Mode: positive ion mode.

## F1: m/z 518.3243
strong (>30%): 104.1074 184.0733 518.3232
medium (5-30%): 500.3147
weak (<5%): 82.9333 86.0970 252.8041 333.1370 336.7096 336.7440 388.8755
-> Fragments are those of a lysophosphatidylcholine. Mass fits LPC 18:3, C26H48NO7P, as [M+H]+. Double-bond position and branching are not determined. Elutes at 6.9 min.
Peak assignments: m/z 518.3232 C26H49NO7P+ (precursor); m/z 500.3147 C26H47NO6P+ (H2O lost); m/z 184.0733 C5H15NO4P+; m/z 104.1074 C5H14NO+; m/z 86.0970 C5H12N+

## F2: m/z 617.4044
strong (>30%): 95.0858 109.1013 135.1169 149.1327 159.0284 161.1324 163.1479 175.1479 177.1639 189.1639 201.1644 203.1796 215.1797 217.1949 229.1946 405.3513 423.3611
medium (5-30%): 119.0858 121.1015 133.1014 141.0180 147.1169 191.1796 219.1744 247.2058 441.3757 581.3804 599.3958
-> Level 3: related to the [M+H]+ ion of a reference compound, CC(=O)OCC1(C)C(OC(C)=O)CCC2(C)CC3CCC4C(=CC(=O)C5C(C)(C)C(OC(C)=O)CCC45C)CC3(C)CC21, with +H2O (+18.0106 Da). That gives C36H57O8+. Probably water added: a hydrated form, or a less dehydrated ion of the same compound; the site is not known. The scaffold is a hypothesis. Elutes at 7.0 min.
Peak assignments: m/z 599.3958 C36H55O7+ (H2O lost); m/z 423.3611 C30H47O+ (C6H10O7 lost); m/z 405.3513 C30H45+; m/z 247.2058 C17H27O+; m/z 229.1946 C17H25+; m/z 219.1744 C15H23O+; m/z 217.1949 C16H25+; m/z 215.1797 C16H23+; m/z 203.1796 C15H23+; m/z 201.1644 C15H21+; m/z 191.1796 C14H23+; m/z 189.1639 C14H21+; m/z 177.1639 C13H21+; m/z 175.1479 C13H19+; m/z 163.1479 C12H19+; m/z 161.1324 C12H17+; m/z 159.0284 C6H7O5+; m/z 149.1327 C11H17+; m/z 147.1169 C11H15+; m/z 141.0180 C6H5O4+; m/z 135.1169 C10H15+; m/z 133.1014 C10H13+; m/z 121.1015 C9H13+; m/z 119.0858 C9H11+; m/z 109.1013 C8H13+; m/z 95.0858 C7H11+

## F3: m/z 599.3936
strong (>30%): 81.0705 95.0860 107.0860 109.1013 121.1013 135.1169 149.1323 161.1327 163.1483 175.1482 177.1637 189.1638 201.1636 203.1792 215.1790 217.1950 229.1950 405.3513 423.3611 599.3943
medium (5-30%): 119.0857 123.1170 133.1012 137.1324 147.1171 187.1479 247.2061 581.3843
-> The ion is C36H55O7+. Possibly an in-source product of F2. Elutes at 7.0 min.
Peak assignments: m/z 599.3943 C36H55O7+ (precursor); m/z 581.3843 C36H53O6+ (H2O lost); m/z 423.3611 C30H47O+ (C6H8O6 lost); m/z 405.3513 C30H45+ (C6H10O7 lost); m/z 247.2061 C17H27O+; m/z 229.1950 C17H25+; m/z 217.1950 C16H25+; m/z 215.1790 C16H23+; m/z 203.1792 C15H23+; m/z 201.1636 C15H21+; m/z 189.1638 C14H21+; m/z 187.1479 C14H19+; m/z 177.1637 C13H21+; m/z 175.1482 C13H19+; m/z 163.1483 C12H19+; m/z 161.1327 C12H17+; m/z 149.1323 C11H17+; m/z 147.1171 C11H15+; m/z 137.1324 C10H17+; m/z 135.1169 C10H15+; m/z 133.1012 C10H13+; m/z 123.1170 C9H15+; m/z 121.1013 C9H13+; m/z 119.0857 C9H11+; m/z 109.1013 C8H13+; m/z 107.0860 C8H11+; m/z 95.0860 C7H11+; m/z 81.0705 C6H9+

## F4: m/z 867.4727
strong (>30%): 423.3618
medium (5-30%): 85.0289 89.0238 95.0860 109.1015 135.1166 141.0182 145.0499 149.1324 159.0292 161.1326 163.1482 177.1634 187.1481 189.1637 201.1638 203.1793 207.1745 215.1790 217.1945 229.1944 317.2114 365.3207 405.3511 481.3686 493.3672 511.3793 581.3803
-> The ion is C45H71O16+. Elutes at 7.0 min.
Peak assignments: m/z 511.3793 C33H51O4+; m/z 493.3672 C33H49O3+; m/z 481.3686 C32H49O3+; m/z 423.3618 C30H47O+; m/z 405.3511 C30H45+; m/z 365.3207 C27H41+; m/z 317.2114 C20H29O3+; m/z 229.1944 C17H25+; m/z 217.1945 C16H25+; m/z 215.1790 C16H23+; m/z 207.1745 C14H23O+; m/z 203.1793 C15H23+; m/z 201.1638 C15H21+; m/z 189.1637 C14H21+; m/z 187.1481 C14H19+; m/z 177.1634 C13H21+; m/z 163.1482 C12H19+; m/z 161.1326 C12H17+; m/z 159.0292 C6H7O5+; m/z 149.1324 C11H17+; m/z 145.0499 C6H9O4+; m/z 141.0182 C6H5O4+; m/z 135.1166 C10H15+; m/z 109.1015 C8H13+; m/z 95.0860 C7H11+; m/z 89.0238 C3H5O3+; m/z 85.0289 C4H5O2+

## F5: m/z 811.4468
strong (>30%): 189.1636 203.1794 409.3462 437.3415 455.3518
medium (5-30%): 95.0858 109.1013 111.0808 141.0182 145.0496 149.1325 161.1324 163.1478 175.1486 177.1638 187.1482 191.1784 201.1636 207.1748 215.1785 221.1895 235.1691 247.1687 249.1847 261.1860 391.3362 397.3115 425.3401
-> Likely formula C42H66O15 ([M+H]+, ion C42H67O15+). Likely class: Prenol lipids. Elutes at 7.1 min.
Peak assignments: m/z 455.3518 C30H47O3+; m/z 437.3415 C30H45O2+; m/z 425.3401 C29H45O2+; m/z 409.3462 C29H45O+; m/z 397.3115 C27H41O2+; m/z 391.3362 C29H43+; m/z 261.1860 C17H25O2+; m/z 249.1847 C16H25O2+; m/z 247.1687 C16H23O2+; m/z 235.1691 C15H23O2+; m/z 221.1895 C15H25O+; m/z 207.1748 C14H23O+; m/z 203.1794 C15H23+; m/z 201.1636 C15H21+; m/z 189.1636 C14H21+; m/z 187.1482 C14H19+; m/z 177.1638 C13H21+; m/z 175.1486 C13H19+; m/z 163.1478 C12H19+; m/z 161.1324 C12H17+; m/z 149.1325 C11H17+; m/z 145.0496 C6H9O4+; m/z 141.0182 C6H5O4+; m/z 111.0808 C7H11O+; m/z 109.1013 C8H13+; m/z 95.0858 C7H11+

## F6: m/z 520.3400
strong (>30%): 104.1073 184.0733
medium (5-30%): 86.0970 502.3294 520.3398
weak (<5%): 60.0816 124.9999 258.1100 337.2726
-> Level 3: LPC 18:2 | C26H50NO7P | [M+H]+. Elutes at 7.2 min.
Peak assignments: m/z 520.3398 C26H51NO7P+ (precursor); m/z 502.3294 C26H49NO6P+ (H2O lost); m/z 184.0733 C5H15NO4P+; m/z 104.1073 C5H14NO+; m/z 86.0970 C5H12N+

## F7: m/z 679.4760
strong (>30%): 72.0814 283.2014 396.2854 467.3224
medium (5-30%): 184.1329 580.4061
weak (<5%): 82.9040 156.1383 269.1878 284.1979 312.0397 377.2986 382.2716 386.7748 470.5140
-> No confident match or formula. Elutes at 7.3 min.

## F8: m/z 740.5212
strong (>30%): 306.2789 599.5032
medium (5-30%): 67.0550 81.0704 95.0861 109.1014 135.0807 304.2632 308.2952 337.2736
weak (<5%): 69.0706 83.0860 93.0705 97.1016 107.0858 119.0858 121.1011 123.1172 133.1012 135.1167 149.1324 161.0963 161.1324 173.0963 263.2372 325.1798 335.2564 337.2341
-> Fragments are those of a phosphatidylethanolamine. Mass fits PE 36:4, C41H74NO8P, as [M+H]+. Elutes at 7.6 min.
Peak assignments: m/z 599.5032 C39H67O4+ (C2H8NO4P lost); m/z 337.2736 C21H37O3+; m/z 308.2952 C20H38NO+; m/z 306.2789 C20H36NO+; m/z 304.2632 C20H34NO+; m/z 135.0807 C9H11O+; m/z 109.1014 C8H13+; m/z 95.0861 C7H11+; m/z 81.0704 C6H9+; m/z 67.0550 C5H7+

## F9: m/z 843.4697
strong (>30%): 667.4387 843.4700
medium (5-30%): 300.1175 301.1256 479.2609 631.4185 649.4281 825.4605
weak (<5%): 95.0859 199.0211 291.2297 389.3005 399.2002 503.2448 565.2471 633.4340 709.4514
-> Unknown. Elutes at 7.8 min.

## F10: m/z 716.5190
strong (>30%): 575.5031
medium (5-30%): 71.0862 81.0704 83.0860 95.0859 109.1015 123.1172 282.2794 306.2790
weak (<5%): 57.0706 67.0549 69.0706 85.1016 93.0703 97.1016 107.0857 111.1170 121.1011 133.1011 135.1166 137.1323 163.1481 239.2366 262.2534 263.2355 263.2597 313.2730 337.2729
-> phosphatidylethanolamine; PE 34:2; C39H74NO8P; [M+H]+. Elutes at 7.8 min.
Peak assignments: m/z 575.5031 C37H67O4+ (C2H8NO4P lost); m/z 306.2790 C20H36NO+; m/z 282.2794 C18H36NO+; m/z 239.2366 C16H31O+; m/z 123.1172 C9H15+; m/z 109.1015 C8H13+; m/z 95.0859 C7H11+; m/z 85.1016 C6H13+; m/z 83.0860 C6H11+; m/z 81.0704 C6H9+; m/z 71.0862 C5H11+; m/z 67.0549 C5H7+; m/z 57.0706 C4H9+

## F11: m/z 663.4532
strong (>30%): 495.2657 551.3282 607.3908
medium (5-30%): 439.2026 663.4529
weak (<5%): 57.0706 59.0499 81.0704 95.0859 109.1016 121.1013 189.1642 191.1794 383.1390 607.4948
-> C42H63O4P, seen as [M+H]+. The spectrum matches Tris(2,4-di-tert-butylphenyl)phosphate, c1(C(C)(C)C)ccc(OP(=O)(Oc2ccc(C(C)(C)C)cc2C(C)(C)C)Oc2ccc(C(C)(C)C)cc2C(C)(C)C)c(C(C)(C)C)c1 (MSI level 2). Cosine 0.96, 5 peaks. Elutes at 7.8 min.
Peak assignments: m/z 663.4529 C42H64O4P+ (precursor); m/z 607.3908 C38H56O4P+ (C4H8 lost); m/z 551.3282 C34H48O4P+ (C8H16 lost); m/z 495.2657 C30H40O4P+ (C12H24 lost); m/z 439.2026 C26H32O4P+

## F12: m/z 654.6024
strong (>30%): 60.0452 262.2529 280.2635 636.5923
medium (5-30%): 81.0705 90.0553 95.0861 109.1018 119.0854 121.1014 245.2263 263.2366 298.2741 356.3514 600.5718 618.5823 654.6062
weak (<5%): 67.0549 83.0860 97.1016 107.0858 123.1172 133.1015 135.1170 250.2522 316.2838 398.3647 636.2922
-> Likely formula C40H79NO5 ([M+H]+, ion C40H80NO5+). Elutes at 7.9 min.
Peak assignments: m/z 654.6062 C40H80NO5+ (precursor); m/z 636.5923 C40H78NO4+ (H2O lost); m/z 618.5823 C40H76NO3+ (2 H2O lost); m/z 600.5718 C40H74NO2+ (3 H2O lost); m/z 398.3647 C24H48NO3+; m/z 356.3514 C22H46NO2+; m/z 316.2838 C18H38NO3+; m/z 298.2741 C18H36NO2+; m/z 280.2635 C18H34NO+; m/z 263.2366 C18H31O+; m/z 262.2529 C18H32N+; m/z 250.2522 C17H32N+; m/z 245.2263 C18H29+; m/z 135.1170 C10H15+; m/z 121.1014 C9H13+; m/z 119.0854 C9H11+; m/z 109.1018 C8H13+; m/z 95.0861 C7H11+; m/z 90.0553 C3H8NO2+; m/z 83.0860 C6H11+; m/z 81.0705 C6H9+; m/z 60.0452 C2H6NO+

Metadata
Organism or sample type: Hylodesmum glutinosum
MS platform: Orbitrap Fusion
Study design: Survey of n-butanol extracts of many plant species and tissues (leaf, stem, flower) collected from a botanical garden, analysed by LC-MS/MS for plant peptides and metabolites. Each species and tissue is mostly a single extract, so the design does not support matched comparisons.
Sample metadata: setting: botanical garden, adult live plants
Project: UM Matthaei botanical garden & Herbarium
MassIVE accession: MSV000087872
